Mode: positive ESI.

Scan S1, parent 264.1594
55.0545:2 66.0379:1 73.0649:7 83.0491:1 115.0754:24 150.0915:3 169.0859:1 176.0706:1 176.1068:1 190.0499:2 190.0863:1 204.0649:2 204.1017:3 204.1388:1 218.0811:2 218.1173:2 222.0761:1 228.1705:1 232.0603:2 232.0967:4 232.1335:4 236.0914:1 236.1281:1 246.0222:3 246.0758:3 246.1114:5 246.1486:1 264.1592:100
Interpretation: Ion formula C15H22NO3+; adduct and structure open. Elutes at 715 s.
Peak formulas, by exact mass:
264.1592: precursor
246.1486: C15H20NO2+
236.1281: C13H18NO3+
232.1335: C14H18NO2+
218.1173: C13H16NO2+
204.1388: C13H18NO+
204.1017: C12H14NO2+
190.0863: C11H12NO2+
176.1068: C11H14NO+
150.0915: C9H12NO+
115.0754: C6H11O2+
83.0491: C5H7O+
73.0649: C4H9O+
55.0545: C4H7+

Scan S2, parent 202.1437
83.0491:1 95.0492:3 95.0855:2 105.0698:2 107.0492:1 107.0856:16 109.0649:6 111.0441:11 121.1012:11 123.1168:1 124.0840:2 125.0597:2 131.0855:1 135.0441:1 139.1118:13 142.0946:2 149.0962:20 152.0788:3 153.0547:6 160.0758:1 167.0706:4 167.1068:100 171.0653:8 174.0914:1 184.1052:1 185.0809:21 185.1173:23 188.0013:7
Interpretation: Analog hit: gamma-Decalactone | CCCCCCC1CCC(=O)O1 | [M+NH4]+ | delta +13.9793 | +O -H2. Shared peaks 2, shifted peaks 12. Formula C10H16O3, [M+NH4]+. The scaffold is a hypothesis. Elutes at 711 s.
Peak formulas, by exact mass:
185.1173: C10H17O3+
167.1068: C10H15O2+
149.0962: C10H13O+
125.0597: C7H9O2+
111.0441: C6H7O2+
109.0649: C7H9O+
107.0856: C8H11+
107.0492: C7H7O+
95.0855: C7H11+
95.0492: C6H7O+
83.0491: C5H7O+

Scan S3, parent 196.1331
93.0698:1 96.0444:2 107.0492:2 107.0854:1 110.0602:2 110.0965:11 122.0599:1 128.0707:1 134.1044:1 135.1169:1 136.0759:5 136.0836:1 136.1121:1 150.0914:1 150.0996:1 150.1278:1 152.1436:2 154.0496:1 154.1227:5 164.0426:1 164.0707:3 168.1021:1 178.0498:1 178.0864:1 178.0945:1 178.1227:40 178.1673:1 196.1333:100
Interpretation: Ion formula C11H18NO2+; adduct and structure open. Elutes at 705 s.
Peak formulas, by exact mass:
196.1333: precursor
178.1227: C11H16NO+
154.1227: C9H16NO+
152.1436: C10H18N+
136.0759: C8H10NO+
110.0965: C7H12N+
110.0602: C6H8NO+
107.0492: C7H7O+

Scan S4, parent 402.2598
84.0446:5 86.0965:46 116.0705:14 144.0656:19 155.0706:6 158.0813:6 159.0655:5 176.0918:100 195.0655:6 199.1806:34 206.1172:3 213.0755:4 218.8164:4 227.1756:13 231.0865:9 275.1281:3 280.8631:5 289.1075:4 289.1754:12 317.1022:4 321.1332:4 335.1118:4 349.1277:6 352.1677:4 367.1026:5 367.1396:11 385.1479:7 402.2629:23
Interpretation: Ion C19H36N3O6+, likely [M+H]+ of C19H35N3O6; structure open. Likely class: Polypeptides. Elutes at 714 s.
Peak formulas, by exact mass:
402.2629: precursor
289.1754: C13H25N2O5+
231.0865: C10H15O6+
227.1756: C12H23N2O2+
199.1806: C11H23N2O+
195.0655: C10H11O4+
176.0918: C7H14NO4+
159.0655: C7H11O4+
158.0813: C7H12NO3+
155.0706: C8H11O3+
144.0656: C6H10NO3+
116.0705: C5H10NO2+
86.0965: C5H12N+
84.0446: C4H6NO+

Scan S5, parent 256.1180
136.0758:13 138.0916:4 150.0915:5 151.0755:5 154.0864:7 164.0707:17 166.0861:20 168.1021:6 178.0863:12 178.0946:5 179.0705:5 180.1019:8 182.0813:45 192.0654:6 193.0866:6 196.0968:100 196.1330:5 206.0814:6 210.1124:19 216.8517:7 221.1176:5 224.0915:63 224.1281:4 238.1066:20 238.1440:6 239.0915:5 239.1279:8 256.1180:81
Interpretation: Ion C12H18NO5+, likely [M+H]+ of C12H17NO5; structure open. Elutes at 700 s.
Peak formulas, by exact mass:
256.1180: precursor
239.0915: C12H15O5+
238.1066: C12H16NO4+
224.0915: C11H14NO4+
210.1124: C11H16NO3+
206.0814: C11H12NO3+
196.0968: C10H14NO3+
193.0866: C11H13O3+
192.0654: C10H10NO3+
182.0813: C9H12NO3+
180.1019: C10H14NO2+
179.0705: C10H11O3+
178.0863: C10H12NO2+
168.1021: C9H14NO2+
166.0861: C9H12NO2+
164.0707: C9H10NO2+
154.0864: C8H12NO2+
151.0755: C9H11O2+
150.0915: C9H12NO+
138.0916: C8H12NO+
136.0758: C8H10NO+

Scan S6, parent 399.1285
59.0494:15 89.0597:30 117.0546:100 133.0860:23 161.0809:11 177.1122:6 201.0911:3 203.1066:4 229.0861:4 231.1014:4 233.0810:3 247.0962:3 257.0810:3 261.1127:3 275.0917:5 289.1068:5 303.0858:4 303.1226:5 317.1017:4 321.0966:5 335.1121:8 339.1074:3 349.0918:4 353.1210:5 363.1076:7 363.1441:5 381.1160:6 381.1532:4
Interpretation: Ion formula C18H23O10+; adduct and structure open. Elutes at 706 s.
Peak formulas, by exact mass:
363.1076: C18H19O8+
335.1121: C17H19O7+
321.0966: C16H17O7+
317.1017: C17H17O6+
303.1226: C17H19O5+
303.0858: C16H15O6+
289.1068: C16H17O5+
275.0917: C15H15O5+
177.1122: C8H17O4+
161.0809: C7H13O4+
133.0860: C6H13O3+
117.0546: C5H9O3+
89.0597: C4H9O2+
59.0494: C3H7O+

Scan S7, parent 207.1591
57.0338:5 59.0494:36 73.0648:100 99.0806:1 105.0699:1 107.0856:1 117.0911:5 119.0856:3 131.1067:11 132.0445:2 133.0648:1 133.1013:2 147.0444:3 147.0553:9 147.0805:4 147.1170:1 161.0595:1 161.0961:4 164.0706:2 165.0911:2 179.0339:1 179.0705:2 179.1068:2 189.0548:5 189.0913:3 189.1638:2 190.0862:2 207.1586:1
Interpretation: Ion C10H23O4+, likely [M+H]+ of C10H22O4; structure open. Likely class: Organooxygen compounds. Elutes at 718 s.
Peak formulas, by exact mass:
207.1586: precursor
131.1067: C7H15O2+
117.0911: C6H13O2+
73.0648: C4H9O+
59.0494: C3H7O+
57.0338: C3H5O+
Structure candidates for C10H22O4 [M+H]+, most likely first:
COCC(C)OCC(C)OCC(C)O (44%)
2-[2-(2-methoxypropoxy)propoxy]propan-1-ol, COC(C)COC(C)COC(C)CO (4%)
something else (52%)

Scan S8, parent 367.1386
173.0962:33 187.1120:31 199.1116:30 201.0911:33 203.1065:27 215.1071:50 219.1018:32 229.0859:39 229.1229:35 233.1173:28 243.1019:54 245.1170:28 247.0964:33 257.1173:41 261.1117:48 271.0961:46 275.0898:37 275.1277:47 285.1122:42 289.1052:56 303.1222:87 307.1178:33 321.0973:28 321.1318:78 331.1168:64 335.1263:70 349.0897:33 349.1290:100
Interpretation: Ion C18H23O8+, likely [M+H]+ of C18H22O8; structure open. Elutes at 714 s.
Peak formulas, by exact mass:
349.1290: C18H21O7+
321.0973: C16H17O7+
307.1178: C16H19O6+
303.1222: C17H19O5+
285.1122: C17H17O4+
275.1277: C16H19O4+
271.0961: C16H15O4+
261.1117: C15H17O4+
257.1173: C16H17O3+
247.0964: C14H15O4+
245.1170: C15H17O3+
243.1019: C15H15O3+
233.1173: C14H17O3+
229.1229: C15H17O2+
229.0859: C14H13O3+
219.1018: C13H15O3+
215.1071: C14H15O2+
203.1065: C13H15O2+
201.0911: C13H13O2+
199.1116: C14H15O+
187.1120: C13H15O+
173.0962: C12H13O+

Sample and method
Listed for the study as a whole: Synechococcus, environmental samples
Instrument: Q Exactive HF
Preparation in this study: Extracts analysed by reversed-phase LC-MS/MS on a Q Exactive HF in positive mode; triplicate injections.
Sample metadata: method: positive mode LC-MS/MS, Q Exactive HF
Title: DOM Interlab-LCMS 2021 - Lab24
MassIVE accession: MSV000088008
